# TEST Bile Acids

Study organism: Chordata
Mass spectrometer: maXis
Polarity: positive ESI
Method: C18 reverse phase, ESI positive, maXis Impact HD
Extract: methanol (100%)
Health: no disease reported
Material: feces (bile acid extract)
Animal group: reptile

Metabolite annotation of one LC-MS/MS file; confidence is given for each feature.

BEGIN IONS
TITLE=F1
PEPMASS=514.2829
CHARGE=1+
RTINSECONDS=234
478.2630 100 C26H40NO5S+ loss of 2 H2O
335.2372 77 C24H31O+ loss of C2H13NO6S
126.0216 61 C2H8NO3S+
307.2417 50 C23H31+
253.1947 40 C19H25+
460.2515 40 C26H38NO4S+ loss of 3 H2O
197.1322 39 C15H17+
199.1479 38 C15H19+
213.1639 34 C16H21+
224.0586 32 C7H14NO5S+
353.2487 28 C24H33O2+ loss of C2H11NO5S
479.2646 27
317.2260 21 C24H29+ loss of C2H15NO7S
225.1273 19 C16H17O+
336.2400 17
281.2285 16 C18H33S+
159.1163 16 C12H15+
171.1178 15 C13H15+
END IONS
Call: Composition C26H44NO7S+; not identified further. Class: Steroids and steroid derivatives. Estimated probability 1.00.

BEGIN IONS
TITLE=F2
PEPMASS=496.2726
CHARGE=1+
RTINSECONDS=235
478.2640 100 C26H40NO5S+ loss of H2O
126.0219 76 C2H8NO3S+
224.0586 59 C7H14NO5S+
197.1299 56
307.2412 52 C23H31+ loss of C3H11NO6S
199.1470 48
253.1942 47 C19H25+
213.1644 46 C16H21+
335.2340 38
145.1015 31 C11H13+
171.1160 28 C13H15+
185.1311 28
225.1273 25 C16H17O+
479.2686 25
460.2508 21 C26H38NO4S+ loss of 2 H2O
159.1174 21 C12H15+
262.0746 20 C10H16NO5S+
201.1626 19
END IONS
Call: Composition C26H42NO6S+; not identified further. Class: Steroids and steroid derivatives. Estimated probability 1.00.

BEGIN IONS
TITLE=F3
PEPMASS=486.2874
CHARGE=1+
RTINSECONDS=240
283.2412 100 C21H31+
325.2509 66
126.0228 50 C2H8NO3S+
450.2658 48 C25H40NO4S+ loss of 2 H2O
215.1424 37 C15H19O+
215.1801 34 C16H23+
147.1163 29 C11H15+
201.1674 26 C12H25S+
307.2422 24 C23H31+ loss of C2H13NO6S
173.1350 22 C10H21S+
159.1183 22
121.1022 21
243.1730 20
229.1568 19
161.1303 18
281.2256 18
175.1481 17 C13H19+
451.2662 17
END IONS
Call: [M+H]+ of C25H43NO6S: CC(CC(=O)NCCS(=O)(=O)O)C1CCC2C3C(O)CC4CC(O)CCC4(C)C3CCC12C, or an isomer much like it. Class: Steroids and steroid derivatives. Estimated probability 0.91.
Candidates for C25H43NO6S [M+H]+, with the chance of each: CC(CC(=O)NCCS(=O)(=O)O)C1CCC2C1C(C)CC1C2C(O)CC2CC(O)CCC21C (0.21) | CC(CC(=O)NCCS(=O)(=O)O)C1CCC2C3C(O)CC4CC(O)CCC4(C)C3CCC12C (0.19) | CC12CCC(O)CC1CCC1C2CC(O)C2(C)C(CCCC(=O)NCCS(=O)(=O)O)CCC12 (0.06) | not listed (0.54)

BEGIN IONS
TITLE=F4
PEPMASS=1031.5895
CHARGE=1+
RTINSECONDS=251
462.2664 100 C26H40NO4S+
480.2773 57 C26H42NO5S+
498.2878 36
463.2696 29
481.2802 15
516.2988 13 C26H46NO7S+
337.2523 12
499.2914 10
464.2677 8 C22H42NO7S+
1031.5900 6 precursor
482.2787 5 C22H44NO8S+
517.3018 4
338.2548 3
500.2890 3
END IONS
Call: Composition C52H91N2O14S2+; not identified further. Class: Steroids and steroid derivatives. Estimated probability 1.00.

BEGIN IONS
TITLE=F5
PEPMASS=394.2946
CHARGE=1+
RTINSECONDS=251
323.2369 100 C23H31O+ loss of H9NO3
281.2265 47 C21H29+ loss of C2H11NO4
341.2484 37 C23H33O2+ loss of 2 H2O + NH3
305.2259 26 C23H29+ loss of H11NO4
324.2397 23
340.2621 22 C23H34NO+ loss of 3 H2O
299.2368 18 C21H31O+ loss of C2H9NO3
199.1473 15 C15H19+ loss of C8H21NO4
213.1626 14
279.2105 12 C21H27+ loss of C2H13NO4
173.1321 10 C13H17+
159.1162 10 C12H15+
229.1592 10
358.2726 9 C23H36NO2+ loss of 2 H2O
197.1319 9 C15H17+ loss of C8H23NO4
282.2288 9
171.1164 9 C13H15+
215.1417 9
END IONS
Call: Tentative composition C23H40NO4+. Class: Steroids and steroid derivatives. Estimated probability 0.90.

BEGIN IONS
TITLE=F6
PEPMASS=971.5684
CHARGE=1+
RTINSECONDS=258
450.2666 100 C25H40NO4S+
486.2878 52
468.2772 45
451.2693 28
487.2915 14
469.2806 13
452.2672 7 C21H42NO7S+
325.2523 7 C23H33O+
488.2898 4
470.2799 3
END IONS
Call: Composition C50H87N2O12S2+; not identified further. Class: Steroids and steroid derivatives. Estimated probability 0.91.

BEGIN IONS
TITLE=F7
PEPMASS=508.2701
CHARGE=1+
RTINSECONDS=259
148.0037 100
472.2482 38
383.2548 32 C23H36NaO3+ loss of C2H7NO3S
490.2598 29 C25H41NNaO5S+ loss of H2O
347.2319 18
365.2461 16
473.2534 12
508.2707 9 precursor
491.2639 8
384.2576 7
506.2314 7
366.2479 7
474.2457 4
150.0008 4
488.2167 4
325.2481 4
307.2353 4
215.1507 3
END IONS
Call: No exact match. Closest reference: Taurodeoxycholic acid, CC(CCC(=O)NCCS(=O)(=O)O)C1CCC2C3CCC4CC(O)CCC4(C)C3CC(O)C12C ([M+Na]+ 522.2860), shifted by -14.0157 (-CH2). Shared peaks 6, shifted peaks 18. Ion C25H43NNaO6S+, neutral C25H43NO6S. Most simply one CH2 fewer (demethylated form or lower homolog), position undetermined. The formula is firmer than the structure.

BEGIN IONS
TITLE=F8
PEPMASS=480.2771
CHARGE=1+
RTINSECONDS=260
255.2116 100 C19H27+
126.0214 97 C2H8NO3S+
480.2792 93 precursor
215.1780 92
337.2513 75 C24H33O+ loss of C2H9NO4S
309.2577 62 C23H33+ loss of C3H9NO5S
224.0588 60 C7H14NO5S+
147.1165 55 C11H15+
201.1644 51 C15H21+
462.2643 42
145.1015 38 C11H13+
199.1480 38 C15H19+
149.1317 36 C11H17+
227.1792 34 C17H23+
135.1178 34
187.1471 34 C14H19+
175.1471 32 C13H19+
159.1173 31 C12H15+
END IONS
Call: Composition C26H42NO5S+; not identified further. Class: Steroids and steroid derivatives. Estimated probability 0.99.
